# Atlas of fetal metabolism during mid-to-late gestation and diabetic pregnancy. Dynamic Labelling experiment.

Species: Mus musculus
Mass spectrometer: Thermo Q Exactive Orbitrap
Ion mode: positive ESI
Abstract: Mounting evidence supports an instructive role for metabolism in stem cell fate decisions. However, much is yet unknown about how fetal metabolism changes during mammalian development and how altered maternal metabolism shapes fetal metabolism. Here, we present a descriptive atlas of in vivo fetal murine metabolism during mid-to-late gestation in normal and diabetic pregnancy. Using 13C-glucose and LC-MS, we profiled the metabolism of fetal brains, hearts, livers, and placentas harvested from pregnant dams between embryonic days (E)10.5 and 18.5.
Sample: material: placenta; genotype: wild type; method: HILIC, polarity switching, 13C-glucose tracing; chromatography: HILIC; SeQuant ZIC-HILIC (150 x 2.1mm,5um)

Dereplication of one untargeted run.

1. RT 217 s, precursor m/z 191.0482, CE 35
[76.022, 82] C2H6NS+
[76.040, 78] C2H6NO2+
[88.022, 999] C3H6NS+
[146.027, 13]
[174.022, 45] C6H8NO3S+ (NH3 lost)
[191.048, 58] precursor
Call: C6H11N2O3S+; most likely C6H10N2O3S as [M+H]+. No structure assigned.
Candidates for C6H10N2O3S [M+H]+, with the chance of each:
2-[[(4R)-1,3-thiazolidine-4-carbonyl]amino]acetic acid, O=C(O)CNC(=O)C1CSCN1 (in silico): 0.19
something else: 0.81

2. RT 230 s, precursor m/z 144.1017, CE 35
[68.013, 42] C3H2NO+ (C4H12O lost)
[69.980, 38]
[72.081, 51] C4H10N+ (C3H4O2 lost)
[74.061, 73] C3H8NO+ (C4H6O lost)
[78.961, 44]
[86.061, 105] C4H8NO+ (C3H6O lost)
[86.097, 217] C5H12N+ (C2H2O2 lost)
[87.988, 36]
[91.955, 36]
[95.017, 39]
[100.022, 48]
[100.076, 555] C5H10NO+ (C2H4O lost)
[100.112, 999] C6H14N+ (CO2 lost)
Call: Composition C7H14NO2+; not identified further.

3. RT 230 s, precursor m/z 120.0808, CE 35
[74.061, 6]
[91.055, 21] C7H7+ (CH3N lost)
[93.070, 62] C7H9+ (HCN lost)
[103.055, 239] C8H7+ (NH3 lost)
[120.081, 999] precursor
Call: Composition C8H10N+; not identified further.

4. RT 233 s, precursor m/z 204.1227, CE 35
[60.082, 117] C3H10N+
[67.905, 10]
[71.963, 11]
[85.029, 999] C4H5O2+
[101.017, 95]
[126.056, 18]
[144.102, 39]
[145.049, 112] C6H9O4+ (C3H9N lost)
[158.117, 12]
[204.123, 201] precursor
Call: Composition C9H18NO4+; not identified further.

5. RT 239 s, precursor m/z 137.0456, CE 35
[52.969, 5]
[78.063, 5]
[81.071, 6]
[94.040, 13] C4H4N3+ (HNCO lost)
[95.086, 10]
[110.035, 18] C4H4N3O+ (HCN lost)
[119.035, 14] C5H3N4+ (H2O lost)
[137.046, 999] precursor
Call: C5H5N4O+; most likely C5H4N4O as [M+H]+. No structure assigned. Class: Imidazopyrimidines.
Candidates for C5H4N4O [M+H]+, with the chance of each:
Hypoxanthine, Oc1ncnc2nc[nH]c12: 0.43
Allopurinol, Oc1ncnc2n[nH]cc12: 0.07
something else: 0.50

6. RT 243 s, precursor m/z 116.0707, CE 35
[56.050, 333] C3H6N+ (C2H4O2 lost)
[70.066, 785] C4H8N+ (CH2O2 lost)
[74.061, 340] C3H8NO+ (C2H2O lost)
[74.097, 110]
[84.045, 999] C4H6NO+ (CH4O lost)
[84.049, 152]
[88.076, 200] C4H10NO+ (CO lost)
[116.071, 715] precursor
Call: Composition C5H10NO2+; not identified further. May be an in-source fragment.

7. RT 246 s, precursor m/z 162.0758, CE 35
[56.050, 47] C3H6N+
[74.061, 37]
[84.045, 999] C4H6NO+ (C2H6O3 lost)
[96.968, 16]
[102.055, 70] C4H8NO2+ (*CCC(N)C(=O)O)
[103.039, 19] C4H7O3+ (C2H5NO lost)
[116.071, 621] C5H10NO2+ (CH2O2 lost)
[120.066, 46]
[120.081, 14]
[121.085, 25]
[130.050, 288] C5H8NO3+ (CH4O lost)
[138.087, 11]
[144.065, 34] C6H10NO3+ (H2O lost)
[145.050, 122] C6H9O4+ (NH3 lost)
[162.076, 77] precursor
Call: [M+H]+, C6H11NO4, COC(=O)CCC(N)C(=O)O, Glutamic acid gamma methyl ester [level 2]

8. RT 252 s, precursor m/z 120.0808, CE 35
[91.055, 20] C7H7+ (CH3N lost)
[93.070, 64] C7H9+ (HCN lost)
[103.055, 233] C8H7+ (NH3 lost)
[120.081, 999] precursor
Call: Composition C8H10N+; not identified further.

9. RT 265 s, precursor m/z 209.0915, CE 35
[74.024, 241] C2H4NO2+
[88.040, 41] C3H6NO2+
[94.066, 999] C6H8N+ (*c1ccccc1N)
[99.008, 73] C4H3O3+
[104.050, 48] C7H6N+
[118.065, 195] C8H8N+ (C2H5NO3 lost)
[120.044, 365] C7H6NO+ (*C(=O)c1ccccc1N)
[132.045, 71] C8H6NO+ (C2H7NO2 lost)
[136.076, 504] C8H10NO+ (*CC(=O)c1ccccc1N)
[146.060, 807] C9H8NO+ (CH5NO2 lost)
[150.055, 301] C8H8NO2+ (C2H5NO lost)
[163.087, 71] C9H11N2O+ (CH2O2 lost)
[164.070, 83] C9H10NO2+ (CH3NO lost)
[174.055, 460] C10H8NO2+ (H2O + NH3 lost)
[192.065, 265] C10H10NO3+ (NH3 lost)
Call: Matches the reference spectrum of Kynurenine. Formula C10H12N2O3, ion [M+H]+, structure Nc1ccccc1C(=O)CC(N)C(=O)O. Class: Organic oxygen compounds > Organooxygen compounds.

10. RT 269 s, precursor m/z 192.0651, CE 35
[94.065, 218] C6H8N+ (C4H2O3 lost)
[99.008, 71] C4H3O3+ (C6H7N lost)
[104.050, 147] C7H6N+ (C3H4O3 lost)
[118.066, 27]
[120.045, 18]
[122.060, 20]
[132.044, 156] C8H6NO+ (C2H4O2 lost)
[136.076, 23]
[146.060, 999] C9H8NO+ (CH2O2 lost)
[146.097, 12]
[150.055, 180] C8H8NO2+ (C2H2O lost)
[164.071, 24]
[174.055, 383] C10H8NO2+ (H2O lost)
[185.853, 15]
[192.066, 52] precursor
Call: Composition C10H10NO3+; not identified further.

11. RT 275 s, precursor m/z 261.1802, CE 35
[118.086, 250] C5H12NO2+
[144.102, 999] C7H14NO2+
Call: Composition C12H25N2O4+; not identified further.

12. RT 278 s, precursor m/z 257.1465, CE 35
[74.097, 39]
[114.089, 10]
[140.068, 999] C5H11NNaO2+
[181.094, 10]
Call: Composition C10H22N2NaO4+; not identified further. Class: Carboxylic acids and derivatives.

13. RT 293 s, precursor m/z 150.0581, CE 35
[56.050, 125] C3H6N+ (C2H6O2S lost)
[61.011, 287] C2H5S+ (C3H7NO2 lost)
[74.024, 46] C2H4NO2+ (C3H8S lost)
[74.061, 54] C3H8NO+ (C2H4OS lost)
[84.045, 18] C4H6NO+ (CH6OS lost)
[85.029, 18] C4H5O2+ (CH7NS lost)
[87.027, 92] C4H7S+ (CH5NO2 lost)
[102.055, 265] C4H8NO2+ (CH4S lost)
[104.053, 999] C4H10NS+ (CH2O2 lost)
[105.037, 13] C4H9OS+ (CH3NO lost)
[133.032, 619] C5H9O2S+ (NH3 lost)
[150.058, 101] precursor
Call: [M+H]+, C5H11NO2S, CSCCC(N)C(=O)O, Methionine [level 2]. Belongs to Organic acids and derivatives > Carboxylic acids and derivatives.

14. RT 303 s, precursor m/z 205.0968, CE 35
[74.024, 11] C2H4NO2+
[85.029, 53]
[86.032, 38]
[118.065, 105] C8H8N+ (C3H5NO2 lost)
[130.065, 16] C9H8N+ (C2H5NO2 lost)
[132.081, 71] C9H10N+ (C2H3NO2 lost)
[142.065, 12] C10H8N+ (CH5NO2 lost)
[143.073, 16]
[144.081, 195] C10H10N+ (CH3NO2 lost)
[146.060, 999] C9H8NO+ (C2H5NO lost)
[149.024, 23]
[159.092, 110] C10H11N2+ (CH2O2 lost)
[170.060, 57] C11H8NO+ (H2O + NH3 lost)
[188.071, 818] C11H10NO2+ (NH3 lost)
Call: Level 2: Tryptophan | C11H12N2O2 | [M+H]+ | NC(Cc1c[nH]c2ccccc12)C(=O)O Alternative with the same formula: O=C(O)CNCc1c[nH]c2ccccc12. (Organoheterocyclic compounds / Indoles and derivatives)

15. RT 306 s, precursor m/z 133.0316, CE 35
[58.996, 36]
[61.011, 429] C2H5S+ (C3H4O2 lost)
[74.990, 31]
[75.027, 34]
[77.006, 34]
[85.011, 51] C4H5S+ (CH4O2 lost)
[85.029, 142] C4H5O2+ (CH4S lost)
[87.027, 999] C4H7S+ (CH2O2 lost)
[87.100, 40]
[91.022, 40]
[96.940, 11]
[96.953, 12]
[105.000, 67] C3H5O2S+ (C2H4 lost)
[105.037, 58] C4H9OS+ (CO lost)
[115.022, 15]
[130.932, 12]
[133.032, 544] precursor
Call: C5H9O2S+; most likely C5H8O2S as [M+H]+. No structure assigned.
Candidates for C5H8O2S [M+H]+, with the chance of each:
3-methylsulfanyloxolan-2-one, CSC1CCOC1=O: 0.42
something else: 0.58

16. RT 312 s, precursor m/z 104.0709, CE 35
[56.050, 14]
[58.066, 999] C3H8N+ (CH2O2 lost)
[61.011, 60]
[62.930, 16]
[86.061, 33]
[104.071, 336] precursor
Call: C4H10NO2+; most likely C4H9NO2 as [M+H]+. No structure assigned.
Candidates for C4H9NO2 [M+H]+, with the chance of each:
2-aminobutyric acid, CCC(N)C(=O)O: 0.08
3-aminoisobutanoic acid, CC(CN)C(=O)O: 0.05
N-Methyl-alanine, CNC(C)C(=O)O: 0.04
something else: 0.83

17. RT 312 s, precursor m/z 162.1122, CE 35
[58.066, 23] C3H8N+
[59.050, 7] C3H7O+
[59.074, 8]
[60.081, 27] C3H10N+
[61.029, 14] C2H5O2+
[84.045, 87] C4H6NO+ (C3H10O2 lost)
[98.060, 11] C5H8NO+ (C2H8O2 lost)
[98.097, 20] C6H12N+ (CH2O2 + H2O lost)
[102.092, 27] C5H12NO+ (C2H4O2 lost)
[103.039, 11] C4H7O3+ (C3H9N lost)
[113.155, 7]
[116.071, 88] C5H10NO2+ (C2H6O lost)
[126.056, 8]
[130.050, 20]
[133.890, 8]
[144.065, 13]
[162.112, 999] precursor
Call: Composition C7H16NO3+; not identified further.

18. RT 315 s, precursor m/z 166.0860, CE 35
[74.060, 11] C3H8NO+ (C6H4O lost)
[107.050, 12] C7H7O+ (C2H5NO lost)
[114.026, 8]
[118.087, 9]
[120.081, 135] C8H10N+ (CH2O2 lost)
[121.089, 88] C8H11N+•
[149.045, 12]
[151.062, 21] C8H9NO2+•
[166.086, 999] precursor
Call: C9H12NO2+; most likely C9H11NO2 as [M+H]+. No structure assigned.
Candidates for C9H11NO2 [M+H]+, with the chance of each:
2-(4-aminophenyl)propanoic acid, CC(C(=O)O)c1ccc(N)cc1: 0.24
something else: 0.76

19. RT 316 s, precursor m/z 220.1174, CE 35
[56.050, 166] C3H6N+
[74.061, 192] C3H8NO+
[84.045, 442] C4H6NO+
[86.061, 144] C4H8NO+
[96.045, 267] C5H6NO+
[98.061, 375] C5H8NO+
[102.055, 999] C4H8NO2+
[110.061, 128] C6H8NO+
[116.071, 147] C5H10NO2+
[126.056, 324] C6H8NO2+ (C3H10O3 lost)
[128.071, 480] C6H10NO2+ (C3H8O3 lost)
[130.050, 237] C5H8NO3+ (C4H10O2 lost)
[138.055, 684] C7H8NO2+ (C2H10O3 lost)
[140.071, 284] C7H10NO2+ (C2H8O3 lost)
[144.066, 573] C6H10NO3+ (C3H8O2 lost)
[156.066, 190] C7H10NO3+ (C2H8O2 lost)
[174.076, 139] C7H12NO4+ (C2H6O lost)
[186.076, 250] C8H12NO4+ (CH6O lost)
Call: Composition C9H18NO5+; not identified further. Class: Carboxylic acids and derivatives.
Candidates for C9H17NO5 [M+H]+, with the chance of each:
CC(C)C(NC(C(=O)O)C(C)O)C(=O)O: 0.07
3-hydroxypentanoyl threonine, CCC(O)CC(=O)NC(C(=O)O)C(C)O (in silico): 0.04
something else: 0.89

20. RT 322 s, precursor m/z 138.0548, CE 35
[69.034, 6] C4H5O+ (C3H3NO lost)
[93.057, 12] C6H7N+•
[94.065, 30] C6H8N+ (CO2 lost)
[96.045, 32] C5H6NO+ (C2H2O lost)
[110.060, 21] C6H8NO+ (CO lost)
[138.055, 999] precursor
Call: Composition C7H8NO2+; not identified further. May be an in-source fragment.

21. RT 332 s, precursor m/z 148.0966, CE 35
[58.066, 126] C3H8N+ (C3H6O3 lost)
[74.024, 335] C2H4NO2+ (C4H10O lost)
[84.081, 53] C5H10N+ (CH2O2 + H2O lost)
[88.077, 12]
[102.092, 52] C5H12NO+ (CH2O2 lost)
[104.071, 97]
[113.060, 22] C6H9O2+ (H2O + NH3 lost)
[130.086, 62] C6H12NO2+ (H2O lost)
[148.097, 999] precursor
Call: Hydroxyisoleucine, C6H13NO3, [M+H]+, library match (level 2). SMILES CC(O)C(C)C(N)C(=O)O

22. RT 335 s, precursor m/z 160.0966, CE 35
[60.081, 454] C3H10N+
[84.045, 205] C4H6NO+ (C3H8O2 lost)
[85.029, 174] C4H5O2+ (C3H9NO lost)
[102.092, 279] C5H12NO+ (C2H2O2 lost)
[103.039, 999] C4H7O3+ (C3H7N lost)
[106.024, 64]
[116.071, 222] C5H10NO2+ (C2H4O lost)
[131.889, 66]
[142.000, 58]
[154.162, 63]
Call: Composition C7H14NO3+; not identified further.
Candidates, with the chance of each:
C[N+](C)(C)CC(O)C(=O)C=O as [M]+ (in silico): 0.22
3-Dehydrocarnitine, C[N+](C)(C)CC(=O)CC(=O)O as [M+H]+: 0.03
something else: 0.75

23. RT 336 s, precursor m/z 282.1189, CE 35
[58.013, 37]
[110.071, 89] C5H8N3+
[136.062, 122] C5H6N5+
[152.057, 999] C5H6N5O+
Call: C11H16N5O4+; most likely C11H15N5O4 as [M+H]+. No structure assigned.

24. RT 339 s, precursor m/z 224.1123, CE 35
[58.066, 62]
[62.061, 541] C2H8NO+
[74.061, 371] C3H8NO+
[85.029, 286] C4H5O2+
[86.061, 999] C4H8NO+
[97.029, 231] C5H5O2+
[98.061, 78] C5H8NO+
[103.039, 177] C4H7O3+
[104.071, 791] C4H10NO2+
[126.055, 62] C6H8NO2+ (C2H10O4 lost)
[127.039, 78] C6H7O3+ (C2H11NO3 lost)
[128.071, 172] C6H10NO2+ (C2H8O4 lost)
[140.070, 90] C7H10NO2+ (CH8O4 lost)
[142.086, 75] C7H12NO2+ (CH6O4 lost)
[158.081, 117] C7H12NO3+ (CH6O3 lost)
[170.081, 100] C8H12NO3+ (3 H2O lost)
[188.092, 508] C8H14NO4+ (2 H2O lost)
[206.102, 323] C8H16NO5+ (H2O lost)
Call: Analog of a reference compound (CC(NC(C=O)C(O)C(O)C(O)CO)C(O)O); mass difference -30.0106, -CH2O. 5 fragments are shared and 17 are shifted. Likely C8H17NO6, observed as [M+H]+. The formula is firmer than the structure.

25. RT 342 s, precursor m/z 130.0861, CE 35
[70.066, 56] C4H8N+ (C2H4O2 lost)
[84.045, 24]
[84.081, 999] C5H10N+ (CH2O2 lost)
[88.076, 13]
[130.086, 490] precursor
Call: C6H12NO2+; most likely C6H11NO2 as [M+H]+. No structure assigned. Class: Carboxylic acids and derivatives.
Candidates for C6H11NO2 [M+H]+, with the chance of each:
Pipecolic acid, O=C(O)C1CCCCN1: 0.33
something else: 0.67

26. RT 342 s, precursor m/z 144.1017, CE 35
[60.082, 51] C3H10N+ (C4H4O2 lost)
[82.066, 31]
[83.050, 37]
[84.081, 74] C5H10N+ (C2H4O2 lost)
[87.044, 85] C4H7O2+ (C3H7N lost)
[100.022, 46]
[100.076, 999] C5H10NO+ (C2H4O lost)
[101.060, 195] C5H9O2+ (C2H5N lost)
[118.065, 44]
[123.964, 39]
[128.071, 62] C6H10NO2+ (CH4 lost)
[128.107, 50]
Call: Composition C7H14NO2+; not identified further.

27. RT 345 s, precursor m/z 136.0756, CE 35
[69.034, 232] C4H5O+ (C4H5N lost)
[92.976, 190]
[96.045, 999] C5H6NO+ (C3H4 lost)
[110.072, 264]
Call: Composition C8H10NO+; not identified further.

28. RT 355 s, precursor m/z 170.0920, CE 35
[66.881, 8]
[68.050, 20]
[68.993, 9]
[83.061, 46] C4H7N2+ (C3H5NO2 lost)
[85.076, 10]
[92.050, 15]
[93.057, 10]
[95.061, 44] C5H7N2+ (C2H5NO2 lost)
[96.069, 669]
[97.076, 167] C5H9N2+ (C2H3NO2 lost)
[107.086, 10]
[109.076, 639] C6H9N2+ (CH3NO2 lost)
[124.087, 99] C6H10N3+ (CH2O2 lost)
[125.071, 58] C6H9N2O+ (CH3NO lost)
[126.103, 340] C6H12N3+ (CO2 lost)
[153.066, 32] C7H9N2O2+ (NH3 lost)
[160.939, 9]
[170.092, 999] precursor
Call: C7H12N3O2+; most likely C7H11N3O2 as [M+H]+. No structure assigned. Class: Carboxylic acids and derivatives.
Candidates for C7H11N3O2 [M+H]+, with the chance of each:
3-methylhistidine, Cn1cncc1CC(N)C(=O)O: 0.29
1-Methyl-L-histidine, Cn1cnc(CC(N)C(=O)O)c1: 0.19
something else: 0.52

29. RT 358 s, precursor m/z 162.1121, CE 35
[58.066, 5]
[60.082, 135] C3H10N+
[85.029, 60] C4H5O2+ (C3H11NO lost)
[102.092, 64] C5H12NO+ (C2H4O2 lost)
[103.039, 272] C4H7O3+ (C3H9N lost)
[162.112, 999] precursor
Call: Composition C7H16NO3+; not identified further.
